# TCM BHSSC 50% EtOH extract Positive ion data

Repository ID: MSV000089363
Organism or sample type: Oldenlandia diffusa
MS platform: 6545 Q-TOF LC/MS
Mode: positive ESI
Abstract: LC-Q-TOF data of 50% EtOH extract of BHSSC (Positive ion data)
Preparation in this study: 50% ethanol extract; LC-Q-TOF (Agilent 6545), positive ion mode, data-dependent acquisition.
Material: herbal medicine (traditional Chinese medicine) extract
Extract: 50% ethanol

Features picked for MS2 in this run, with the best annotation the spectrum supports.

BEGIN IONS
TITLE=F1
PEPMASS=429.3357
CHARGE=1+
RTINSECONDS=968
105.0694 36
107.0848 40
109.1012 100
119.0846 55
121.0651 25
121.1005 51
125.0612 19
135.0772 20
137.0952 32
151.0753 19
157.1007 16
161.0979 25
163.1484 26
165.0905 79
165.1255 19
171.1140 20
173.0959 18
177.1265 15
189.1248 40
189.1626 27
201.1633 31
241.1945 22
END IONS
The ion is C28H45O3+.
Peak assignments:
m/z 105.0694 C8H9+
m/z 107.0848 C8H11+
m/z 109.1012 C8H13+
m/z 119.0846 C9H11+
m/z 121.0651 C8H9O+
m/z 137.0952 C9H13O+
m/z 151.0753 C9H11O2+
m/z 157.1007 C12H13+
m/z 165.0905 C10H13O2+
m/z 173.0959 C12H13O+
m/z 177.1265 C12H17O+
m/z 189.1626 C14H21+
m/z 201.1633 C15H21+
m/z 241.1945 C18H25+

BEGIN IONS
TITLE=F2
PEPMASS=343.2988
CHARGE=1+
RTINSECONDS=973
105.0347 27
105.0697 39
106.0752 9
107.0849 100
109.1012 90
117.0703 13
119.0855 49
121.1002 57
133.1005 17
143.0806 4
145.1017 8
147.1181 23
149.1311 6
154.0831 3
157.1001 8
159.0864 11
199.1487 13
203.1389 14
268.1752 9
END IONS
The ion is C24H39O+.
Peak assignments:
m/z 105.0697 C8H9+
m/z 107.0849 C8H11+
m/z 109.1012 C8H13+
m/z 119.0855 C9H11+
m/z 149.1311 C11H17+
m/z 157.1001 C12H13+

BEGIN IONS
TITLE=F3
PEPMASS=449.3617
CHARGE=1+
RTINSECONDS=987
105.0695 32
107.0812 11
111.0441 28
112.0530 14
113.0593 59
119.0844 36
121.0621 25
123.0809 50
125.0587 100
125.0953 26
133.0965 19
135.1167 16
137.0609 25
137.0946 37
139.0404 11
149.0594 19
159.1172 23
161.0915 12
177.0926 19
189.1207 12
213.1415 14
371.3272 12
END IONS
The ion is C28H49O4+.
Candidates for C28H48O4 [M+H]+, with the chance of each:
Typhasterol, CC(C)C(C)C(O)C(O)C(C)C1CCC2C3CC(=O)C4CC(O)CCC4(C)C3CCC12C, p=0.23
secosterol, CC(C)C(C)CCC(C)C1CCC(C2CC3OC34CC(O)CCC4(C)C2=O)C1(C)CCO, p=0.04
other, p=0.73
Peak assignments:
m/z 105.0695 C8H9+
m/z 111.0441 C6H7O2+
m/z 113.0593 C6H9O2+
m/z 119.0844 C9H11+
m/z 125.0587 C7H9O2+
m/z 125.0953 C8H13O+
m/z 135.1167 C10H15+
m/z 137.0946 C9H13O+
m/z 149.0594 C9H9O2+

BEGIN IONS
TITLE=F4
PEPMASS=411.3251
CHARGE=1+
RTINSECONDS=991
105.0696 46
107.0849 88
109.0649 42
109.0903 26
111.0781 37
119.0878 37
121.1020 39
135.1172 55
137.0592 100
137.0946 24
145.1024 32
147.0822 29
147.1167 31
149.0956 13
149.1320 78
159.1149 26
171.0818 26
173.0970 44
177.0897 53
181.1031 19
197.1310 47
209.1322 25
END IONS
The ion is C28H43O2+.
Candidates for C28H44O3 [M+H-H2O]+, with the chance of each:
1alpha,25-dihydroxyvitamin D2, C=C1C(=CC=C2CCCC3(C)C2CCC3C(C)C=CC(C)C(C)(C)O)CC(O)CC1O, p=0.23
other, p=0.77
Peak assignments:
m/z 105.0696 C8H9+
m/z 107.0849 C8H11+
m/z 109.0649 C7H9O+
m/z 137.0592 C8H9O2+
m/z 137.0946 C9H13O+
m/z 147.1167 C11H15+
m/z 149.0956 C10H13O+
m/z 149.1320 C11H17+
m/z 177.0897 C11H13O2+
m/z 197.1310 C15H17+
m/z 209.1322 C16H17+

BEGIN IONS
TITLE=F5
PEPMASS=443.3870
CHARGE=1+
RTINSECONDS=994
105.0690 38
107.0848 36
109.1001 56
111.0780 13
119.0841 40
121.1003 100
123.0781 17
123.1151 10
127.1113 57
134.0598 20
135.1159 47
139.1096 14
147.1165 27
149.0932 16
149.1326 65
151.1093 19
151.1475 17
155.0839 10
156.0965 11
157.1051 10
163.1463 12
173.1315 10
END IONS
The ion is C30H51O2+. Class: Prenol lipids.
Candidates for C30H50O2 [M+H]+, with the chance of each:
Betulin, C=C(C)C1CCC2(CO)CCC3(C)C(CCC4C5(C)CCC(O)C(C)(C)C5CCC43C)C12, p=0.06
diepoxysqualene, CC(=CCCC=C(C)CCC=C(C)CCC1OC1(C)C)CCC=C(C)CCC1OC1(C)C, p=0.04
Uvaol, CC1CCC2(CO)CCC3(C)C(=CCC4C5(C)CCC(O)C(C)(C)C5CCC43C)C2C1C, p=0.04
other, p=0.86
Peak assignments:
m/z 105.0690 C8H9+
m/z 107.0848 C8H11+
m/z 109.1001 C8H13+
m/z 119.0841 C9H11+
m/z 127.1113 C8H15O+
m/z 135.1159 C10H15+
m/z 147.1165 C11H15+
m/z 149.1326 C11H17+
m/z 151.1475 C11H19+
m/z 155.0839 C12H11+
m/z 173.1315 C13H17+

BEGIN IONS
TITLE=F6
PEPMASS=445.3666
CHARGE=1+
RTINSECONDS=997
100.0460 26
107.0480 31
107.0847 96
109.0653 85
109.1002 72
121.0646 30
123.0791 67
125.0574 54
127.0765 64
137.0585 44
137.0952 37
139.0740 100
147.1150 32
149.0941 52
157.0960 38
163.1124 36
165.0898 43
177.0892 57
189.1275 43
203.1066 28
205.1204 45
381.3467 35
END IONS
The ion is C29H49O3+.
Candidates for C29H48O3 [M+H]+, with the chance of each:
CCC(C(C)C)C(O)C(O)C(C)C1CCC2C3CCC4=CC(=O)CCC4(C)C3CCC12C, p=0.12
COCOC1CC2=CC(=O)CCC2(C)C2CCC3(C)C(C(C)CCCC(C)C)CCC3C12, p=0.04
other, p=0.84
Peak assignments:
m/z 107.0480 C7H7O+
m/z 107.0847 C8H11+
m/z 109.1002 C8H13+
m/z 121.0646 C8H9O+
m/z 123.0791 C8H11O+
m/z 137.0585 C8H9O2+
m/z 137.0952 C9H13O+
m/z 139.0740 C8H11O2+
m/z 165.0898 C10H13O2+
m/z 177.0892 C11H13O2+
m/z 203.1066 C13H15O2+
m/z 205.1204 C13H17O2+

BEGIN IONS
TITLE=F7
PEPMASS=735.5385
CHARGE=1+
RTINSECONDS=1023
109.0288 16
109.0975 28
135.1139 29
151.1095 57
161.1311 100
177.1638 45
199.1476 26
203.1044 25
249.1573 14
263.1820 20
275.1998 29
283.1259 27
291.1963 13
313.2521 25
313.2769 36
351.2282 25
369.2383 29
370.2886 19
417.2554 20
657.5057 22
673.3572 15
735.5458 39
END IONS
Unassigned.

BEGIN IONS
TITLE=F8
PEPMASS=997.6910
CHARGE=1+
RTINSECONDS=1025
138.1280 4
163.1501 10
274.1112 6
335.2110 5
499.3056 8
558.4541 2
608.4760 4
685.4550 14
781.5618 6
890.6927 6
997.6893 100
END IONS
Unknown.

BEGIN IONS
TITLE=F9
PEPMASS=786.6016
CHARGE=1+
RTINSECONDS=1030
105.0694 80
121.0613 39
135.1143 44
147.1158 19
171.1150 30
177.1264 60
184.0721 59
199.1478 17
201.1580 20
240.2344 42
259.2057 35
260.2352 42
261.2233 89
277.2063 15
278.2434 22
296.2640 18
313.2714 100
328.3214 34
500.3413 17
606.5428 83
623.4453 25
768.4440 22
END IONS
PC 36:2, C44H84NO8P, [M+H]+; phosphatidylcholine by its class-specific fragments.
Peak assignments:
m/z 105.0694 C8H9+
m/z 147.1158 C11H15+
m/z 171.1150 C13H15+
m/z 177.1264 C12H17O+
m/z 184.0721 C5H15NO4P+
m/z 199.1478 C15H19+
m/z 260.2352 C18H30N+
m/z 313.2714 C19H37O3+
m/z 606.5428 C38H72NO4+

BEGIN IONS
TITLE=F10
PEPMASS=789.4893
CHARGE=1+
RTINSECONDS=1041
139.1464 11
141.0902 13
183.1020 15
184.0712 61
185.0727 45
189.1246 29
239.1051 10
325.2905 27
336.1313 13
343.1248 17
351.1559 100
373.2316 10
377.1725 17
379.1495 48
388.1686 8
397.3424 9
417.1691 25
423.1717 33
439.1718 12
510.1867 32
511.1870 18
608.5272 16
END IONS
No annotation.

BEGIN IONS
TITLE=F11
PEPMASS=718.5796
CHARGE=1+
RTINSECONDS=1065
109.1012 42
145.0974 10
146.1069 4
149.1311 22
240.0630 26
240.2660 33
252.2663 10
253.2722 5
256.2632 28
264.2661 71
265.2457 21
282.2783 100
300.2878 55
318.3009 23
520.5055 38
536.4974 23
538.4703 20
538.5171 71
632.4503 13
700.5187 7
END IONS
Likely formula C40H79NO9 ([M+H]+, ion C40H80NO9+).
Peak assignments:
m/z 109.1012 C8H13+
m/z 149.1311 C11H17+
m/z 256.2632 C16H34NO+
m/z 282.2783 C18H36NO+
m/z 300.2878 C18H38NO2+
m/z 520.5055 C34H66NO2+
m/z 538.4703 C37H62O2+•
m/z 538.5171 C34H68NO3+

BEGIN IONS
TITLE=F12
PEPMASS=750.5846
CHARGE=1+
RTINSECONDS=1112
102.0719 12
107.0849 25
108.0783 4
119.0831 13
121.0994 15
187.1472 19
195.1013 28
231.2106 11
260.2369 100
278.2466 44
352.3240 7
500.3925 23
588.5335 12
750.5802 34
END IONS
Likely formula C44H79NO8 ([M+H]+, ion C44H80NO8+).
Peak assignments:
m/z 107.0849 C8H11+
m/z 187.1472 C14H19+
m/z 195.1013 C11H15O3+
m/z 260.2369 C18H30N+
m/z 278.2466 C18H32NO+
m/z 500.3925 C28H54NO6+
m/z 588.5335 C38H70NO3+
m/z 750.5802 precursor

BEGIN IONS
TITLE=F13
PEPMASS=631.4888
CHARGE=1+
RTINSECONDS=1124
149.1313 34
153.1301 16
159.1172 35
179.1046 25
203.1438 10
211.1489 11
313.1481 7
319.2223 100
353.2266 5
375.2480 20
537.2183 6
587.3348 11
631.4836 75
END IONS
No confident match or formula.

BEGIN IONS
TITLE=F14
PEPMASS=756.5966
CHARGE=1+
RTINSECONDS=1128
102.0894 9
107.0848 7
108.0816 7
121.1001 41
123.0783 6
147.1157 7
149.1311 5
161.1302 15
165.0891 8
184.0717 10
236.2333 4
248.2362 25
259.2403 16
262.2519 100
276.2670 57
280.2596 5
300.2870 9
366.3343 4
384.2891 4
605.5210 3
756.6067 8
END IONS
Likely formula C43H81NO9 ([M+H]+, ion C43H82NO9+).
Peak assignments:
m/z 107.0848 C8H11+
m/z 147.1157 C11H15+
m/z 149.1311 C11H17+
m/z 248.2362 C17H30N+
m/z 259.2403 C19H31+
m/z 262.2519 C18H32N+
m/z 276.2670 C19H34N+
m/z 366.3343 C23H44NO2+
m/z 384.2891 C25H38NO2+

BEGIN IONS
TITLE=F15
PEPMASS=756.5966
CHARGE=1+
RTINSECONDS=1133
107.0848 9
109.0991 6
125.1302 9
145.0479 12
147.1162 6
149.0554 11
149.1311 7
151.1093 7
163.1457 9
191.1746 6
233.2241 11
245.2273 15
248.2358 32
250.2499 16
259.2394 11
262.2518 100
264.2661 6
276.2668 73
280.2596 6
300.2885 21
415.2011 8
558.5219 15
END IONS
Likely formula C43H81NO9 ([M+H]+, ion C43H82NO9+). Class: Sphingolipids.
Peak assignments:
m/z 107.0848 C8H11+
m/z 145.0479 C6H9O4+
m/z 147.1162 C11H15+
m/z 149.1311 C11H17+
m/z 248.2358 C17H30N+
m/z 262.2518 C18H32N+
m/z 276.2668 C19H34N+
m/z 300.2885 C18H38NO2+
m/z 558.5219 C37H68NO2+

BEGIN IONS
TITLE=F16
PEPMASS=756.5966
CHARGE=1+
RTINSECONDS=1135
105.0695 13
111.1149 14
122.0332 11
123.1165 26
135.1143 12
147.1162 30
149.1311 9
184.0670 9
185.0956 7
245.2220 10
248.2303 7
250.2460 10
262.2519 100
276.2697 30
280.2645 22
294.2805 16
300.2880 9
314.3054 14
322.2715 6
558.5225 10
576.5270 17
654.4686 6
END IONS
[M+H]+ of HexCer 37:2;O3, C43H81NO9.
Peak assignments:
m/z 105.0695 C8H9+
m/z 123.1165 C9H15+
m/z 147.1162 C11H15+
m/z 149.1311 C11H17+
m/z 185.0956 C13H13O+
m/z 262.2519 C18H32N+
m/z 300.2880 C18H38NO2+
m/z 322.2715 C20H36NO2+
m/z 558.5225 C37H68NO2+

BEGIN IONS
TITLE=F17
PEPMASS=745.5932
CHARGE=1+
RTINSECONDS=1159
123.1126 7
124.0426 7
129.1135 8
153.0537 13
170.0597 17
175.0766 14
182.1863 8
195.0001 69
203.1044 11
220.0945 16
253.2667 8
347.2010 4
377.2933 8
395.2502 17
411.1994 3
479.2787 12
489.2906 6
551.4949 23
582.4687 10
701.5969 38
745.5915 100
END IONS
No confident match or formula.

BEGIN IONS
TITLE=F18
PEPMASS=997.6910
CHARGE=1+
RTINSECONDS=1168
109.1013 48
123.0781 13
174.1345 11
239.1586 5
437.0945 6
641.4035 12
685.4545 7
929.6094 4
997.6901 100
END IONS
No confident match or formula.

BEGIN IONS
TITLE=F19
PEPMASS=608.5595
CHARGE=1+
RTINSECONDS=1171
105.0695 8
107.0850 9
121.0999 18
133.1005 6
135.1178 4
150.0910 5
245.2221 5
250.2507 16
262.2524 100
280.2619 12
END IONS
Likely formula C38H73NO4 ([M+H]+, ion C38H74NO4+).
Peak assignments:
m/z 105.0695 C8H9+
m/z 107.0850 C8H11+
m/z 150.0910 C9H12NO+
m/z 262.2524 C18H32N+
m/z 280.2619 C18H34NO+

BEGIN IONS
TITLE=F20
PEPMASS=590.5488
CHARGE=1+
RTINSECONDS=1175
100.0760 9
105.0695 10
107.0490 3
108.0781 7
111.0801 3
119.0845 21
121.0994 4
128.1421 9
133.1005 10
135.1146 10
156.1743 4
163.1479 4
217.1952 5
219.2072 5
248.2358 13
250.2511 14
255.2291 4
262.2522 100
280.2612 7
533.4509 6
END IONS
Likely formula C38H71NO3 ([M+H]+, ion C38H72NO3+).
Peak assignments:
m/z 100.0760 C5H10NO+
m/z 105.0695 C8H9+
m/z 119.0845 C9H11+
m/z 128.1421 C8H18N+
m/z 156.1743 C10H22N+
m/z 248.2358 C17H30N+
m/z 250.2511 C17H32N+
m/z 262.2522 C18H32N+
m/z 280.2612 C18H34NO+
